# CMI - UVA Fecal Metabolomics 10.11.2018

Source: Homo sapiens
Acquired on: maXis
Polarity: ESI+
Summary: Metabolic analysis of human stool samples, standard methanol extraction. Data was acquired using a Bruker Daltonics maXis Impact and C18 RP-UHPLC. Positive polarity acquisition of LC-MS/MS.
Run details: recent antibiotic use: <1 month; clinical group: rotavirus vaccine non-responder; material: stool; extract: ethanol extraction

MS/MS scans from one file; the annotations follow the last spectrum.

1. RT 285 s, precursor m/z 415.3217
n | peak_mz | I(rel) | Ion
1 | 397.310 | 999 | C27H41O2+ loss of H2O
2 | 143.087 | 232 | C11H11+
3 | 159.119 | 232 | 
4 | 107.086 | 227 | C8H11+
5 | 185.133 | 196 | C14H17+
6 | 213.167 | 182 | 
7 | 149.059 | 175 | 
8 | 157.102 | 175 | C12H13+
9 | 398.313 | 158 | 
10 | 105.072 | 153 | 
11 | 245.155 | 150 | C16H21O2+ loss of C11H22O
12 | 415.321 | 143 | C27H43O3+ precursor
13 | 123.112 | 139 | 
14 | 129.055 | 134 | C6H9O3+
15 | 119.085 | 129 | C9H11+
16 | 161.134 | 124 | C12H17+
17 | 301.204 | 108 | 
18 | 172.120 | 107 | 
19 | 147.115 | 103 | 
20 | 171.115 | 103 | 
21 | 239.177 | 103 | 
22 | 283.027 | 100 | 
2. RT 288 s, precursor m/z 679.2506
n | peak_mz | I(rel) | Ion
1 | 365.137 | 999 | 
2 | 337.105 | 531 | 
3 | 366.145 | 272 | 
4 | 338.116 | 124 | 
5 | 619.234 | 117 | 
6 | 415.167 | 63 | 
7 | 389.101 | 59 | 
8 | 637.208 | 57 | C33H28F2N8O2P+ loss of C3H6
9 | 677.392 | 55 | 
10 | 367.151 | 51 | 
11 | 81.070 | 49 | 
12 | 441.261 | 49 | 
13 | 160.992 | 43 | C4H3FN2O2P+
14 | 112.036 | 42 | 
15 | 620.230 | 41 | 
3. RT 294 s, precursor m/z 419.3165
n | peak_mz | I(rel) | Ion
1 | 383.294 | 999 | C26H39O2+ loss of 2 H2O
2 | 384.296 | 262 | 
3 | 401.303 | 215 | 
4 | 119.087 | 192 | 
5 | 95.088 | 188 | 
6 | 337.260 | 180 | 
7 | 319.242 | 154 | C24H31+ loss of C2H12O4
8 | 145.101 | 145 | C11H13+
9 | 157.103 | 144 | 
10 | 107.086 | 133 | C8H11+
11 | 133.101 | 130 | C10H13+
12 | 131.087 | 126 | 
13 | 147.116 | 126 | C11H15+
14 | 121.102 | 123 | C9H13+
15 | 213.168 | 116 | 
16 | 159.122 | 113 | 
17 | 402.312 | 102 | C26H42O3+•
18 | 385.234 | 93 | 
19 | 227.145 | 84 | 
20 | 135.080 | 81 | C9H11O+
21 | 254.207 | 81 | 
22 | 163.113 | 79 | 
4. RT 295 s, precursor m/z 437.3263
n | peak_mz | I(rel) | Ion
1 | 383.297 | 999 | C26H39O2+ loss of 3 H2O
2 | 101.061 | 244 | 
3 | 143.088 | 205 | 
4 | 159.117 | 188 | C12H15+
5 | 337.253 | 185 | C24H33O+ loss of C2H12O4
6 | 384.302 | 173 | 
7 | 171.118 | 171 | C13H15+
8 | 319.243 | 166 | C24H31+ loss of C2H14O5
9 | 401.304 | 162 | C26H41O3+ loss of 2 H2O
10 | 119.085 | 146 | C9H11+
11 | 81.069 | 134 | 
12 | 239.180 | 119 | C18H23+ loss of C8H22O5
13 | 185.131 | 118 | 
14 | 131.087 | 115 | 
15 | 157.102 | 114 | C12H13+
16 | 145.107 | 102 | 
17 | 149.062 | 90 | 
18 | 169.103 | 90 | 
19 | 129.069 | 82 | 
20 | 128.063 | 81 | 
21 | 402.312 | 81 | 
22 | 107.084 | 80 | 
5. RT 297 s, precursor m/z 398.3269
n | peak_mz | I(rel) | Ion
1 | 398.329 | 999 | C23H44NO4+ precursor
2 | 85.028 | 374 | C4H5O2+
3 | 339.254 | 96 | C20H35O4+ loss of C3H9N
4 | 383.293 | 30 | 
5 | 144.105 | 26 | 
6 | 83.086 | 15 | C6H11+
6. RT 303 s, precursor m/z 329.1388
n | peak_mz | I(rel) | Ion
1 | 149.060 | 999 | C9H9O2+ loss of C10H12O3
2 | 163.076 | 222 | C10H11O2+ loss of C9H10O3
3 | 105.033 | 207 | C7H5O+
4 | 119.050 | 108 | C8H7O+
7. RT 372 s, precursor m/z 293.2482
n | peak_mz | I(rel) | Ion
1 | 81.069 | 999 | C6H9+
2 | 95.086 | 915 | C7H11+ loss of C12H22O2
3 | 109.102 | 703 | C8H13+ loss of C11H20O2
4 | 293.250 | 275 | C19H33O2+ precursor
5 | 123.118 | 215 | C9H15+ loss of C10H18O2
6 | 243.211 | 189 | C18H27+ loss of CH6O2
7 | 79.054 | 159 | C6H7+
8 | 173.132 | 147 | 
9 | 137.134 | 130 | C10H17+ loss of C9H16O2
10 | 83.086 | 129 | C6H11+
11 | 261.224 | 116 | 
12 | 145.102 | 114 | C11H13+ loss of C8H20O2
13 | 177.124 | 111 | 
14 | 123.077 | 99 | 
15 | 91.053 | 97 | 
16 | 93.070 | 92 | C7H9+
17 | 147.120 | 92 | 
18 | 151.114 | 91 | 
19 | 107.087 | 90 | 
20 | 83.048 | 87 | C5H7O+
21 | 163.110 | 87 | 
22 | 237.193 | 86 | 
8. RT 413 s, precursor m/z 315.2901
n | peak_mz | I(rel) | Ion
1 | 247.243 | 999 | C18H31+ loss of CH8O3
2 | 265.254 | 747 | C18H33O+ loss of CH6O2
3 | 121.102 | 377 | C9H13+ loss of C10H26O3
4 | 81.069 | 366 | C6H9+
5 | 83.085 | 360 | C6H11+
6 | 135.117 | 348 | C10H15+ loss of C9H24O3
7 | 297.279 | 317 | C19H37O2+ loss of H2O
8 | 95.085 | 314 | C7H11+
9 | 149.133 | 313 | C11H17+ loss of C8H22O3
10 | 97.101 | 303 | C7H13+
11 | 149.060 | 295 | 
12 | 97.064 | 290 | C6H9O+
13 | 107.085 | 261 | C8H11+
14 | 163.149 | 250 | C12H19+ loss of C7H20O3
15 | 93.069 | 235 | C7H9+
16 | 109.101 | 215 | C8H13+
17 | 111.116 | 196 | C8H15+
18 | 248.246 | 182 | 
19 | 125.096 | 175 | C8H13O+ loss of C11H26O2
20 | 266.259 | 166 | 
21 | 111.079 | 158 | 
22 | 79.053 | 135 | 
9. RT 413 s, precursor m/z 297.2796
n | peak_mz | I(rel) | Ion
1 | 247.243 | 999 | C18H31+ loss of CH6O2
2 | 265.254 | 661 | C18H33O+ loss of CH4O
3 | 135.117 | 494 | C10H15+ loss of C9H22O2
4 | 83.085 | 453 | C6H11+
5 | 97.101 | 428 | C7H13+
6 | 121.101 | 367 | C9H13+ loss of C10H24O2
7 | 95.085 | 338 | C7H11+
8 | 149.133 | 330 | C11H17+ loss of C8H20O2
9 | 81.069 | 328 | C6H9+
10 | 111.117 | 286 | C8H15+ loss of C11H22O2
11 | 109.101 | 269 | C8H13+ loss of C11H24O2
12 | 97.065 | 248 | C6H9O+
13 | 163.149 | 242 | C12H19+ loss of C7H18O2
14 | 248.247 | 216 | 
15 | 93.070 | 202 | C7H9+
16 | 107.085 | 199 | C8H11+ loss of C11H26O2
17 | 139.112 | 170 | C9H15O+ loss of C10H22O
18 | 85.100 | 158 | 
19 | 125.096 | 151 | C8H13O+ loss of C11H24O
20 | 111.080 | 143 | C7H11O+ loss of C12H26O
21 | 153.128 | 142 | C10H17O+ loss of C9H20O
22 | 177.164 | 139 | 
10. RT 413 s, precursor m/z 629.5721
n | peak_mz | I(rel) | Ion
1 | 297.280 | 999 | C19H37O2+
2 | 265.254 | 242 | C18H33O+
3 | 298.283 | 190 | 
4 | 247.243 | 159 | C18H31+
5 | 135.117 | 70 | C10H15+
6 | 121.101 | 57 | C9H13+
7 | 149.132 | 52 | C11H17+
8 | 83.085 | 51 | C6H11+
9 | 97.101 | 49 | C7H13+
10 | 266.258 | 43 | 
11. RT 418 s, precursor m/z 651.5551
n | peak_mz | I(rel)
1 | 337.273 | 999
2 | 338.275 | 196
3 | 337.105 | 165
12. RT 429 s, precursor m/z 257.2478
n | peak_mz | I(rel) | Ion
1 | 257.247 | 999 | C16H33O2+ precursor
2 | 103.075 | 424 | C5H11O2+ loss of C11H22
3 | 85.102 | 324 | C6H13+ loss of C10H20O2
4 | 89.061 | 207 | 
5 | 83.085 | 194 | C6H11+ loss of C10H22O2
6 | 117.091 | 189 | C6H13O2+ loss of C10H20
7 | 111.081 | 182 | C7H11O+ loss of C9H22O
8 | 101.060 | 177 | C5H9O2+ loss of C11H24
9 | 139.114 | 164 | 
10 | 125.098 | 133 | 
11 | 109.100 | 128 | C8H13+ loss of C8H20O2
12 | 149.134 | 121 | 
13 | 97.102 | 110 | 
14 | 81.069 | 109 | 
15 | 97.063 | 93 | 
16 | 219.207 | 93 | 
17 | 75.045 | 91 | C3H7O2+ loss of C13H26
18 | 187.168 | 90 | 
19 | 87.081 | 88 | C5H11O+ loss of C11H22O
20 | 121.102 | 74 | C9H13+ loss of C7H20O2
21 | 201.183 | 72 | 
22 | 253.911 | 71 | 

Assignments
1 (415.3217): Ion formula C27H43O3+; adduct and structure open. Likely class: Steroids and steroid derivatives. (p = 1.00)
2 (679.2506): Formula only (level 4): C36H33F2N8O2P, [M+H]+.
3 (419.3165): Ion formula C26H43O4+; adduct and structure open.
4 (437.3263): Ion formula C26H45O5+; adduct and structure open. Likely class: Steroids and steroid derivatives. (p = 0.96).
Structure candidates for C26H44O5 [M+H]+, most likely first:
CCOC(=O)CCC(C)C1CCC2C3C(O)CC4CC(O)CCC4(C)C3CC(O)C12C (14%)
CCC1C(O)C2C(CC(O)C3(C)C(C(C)CCC(=O)O)CCC23)C2(C)CCC(O)CC12 (13%)
CCC1C(O)C2C3CCC(C(C)CCC(=O)O)C3(C)CC(O)C2C2(C)CCC(O)CC12 (9%)
CC(CC(C)C1CCC2C3C(O)C(C)C4CC(O)CCC4(C)C3CC(O)C12C)C(=O)O (6%)
CCC1(O)CC2CC(O)CCC2(C)C2CC(O)C3(C)C(C(C)CCC(=O)O)CCC3C21 (4%)
something else (54%)
5 (398.3269): Tentative: CAR 16:1 (C23H44NO4, [M]+).
6 (329.1388): C19H21O5+; most likely C19H20O5 as [M+H]+. No structure assigned.
7 (293.2482): C19H33O2+; most likely C19H32O2 as [M+H]+. No structure assigned. Likely class: Fatty Acyls. (p = 0.91)
8 (315.2901): C19H39O3+; most likely C19H38O3 as [M+H]+. No structure assigned. Likely class: Fatty Acyls.
9 (297.2796): Ion formula C19H37O2+; adduct and structure open. Likely class: Fatty Acyls. Co-elutes with 8, which gives this ion as a fragment: possibly formed in the source.
10 (629.5721): Ion formula C38H77O6+; adduct and structure open. Likely class: Fatty Acyls.
11 (651.5551): Ion formula C38H76NaO6+; adduct and structure open.
12 (257.2478): Ion formula C16H33O2+; adduct and structure open. Likely class: Fatty Acyls. May be an in-source fragment.
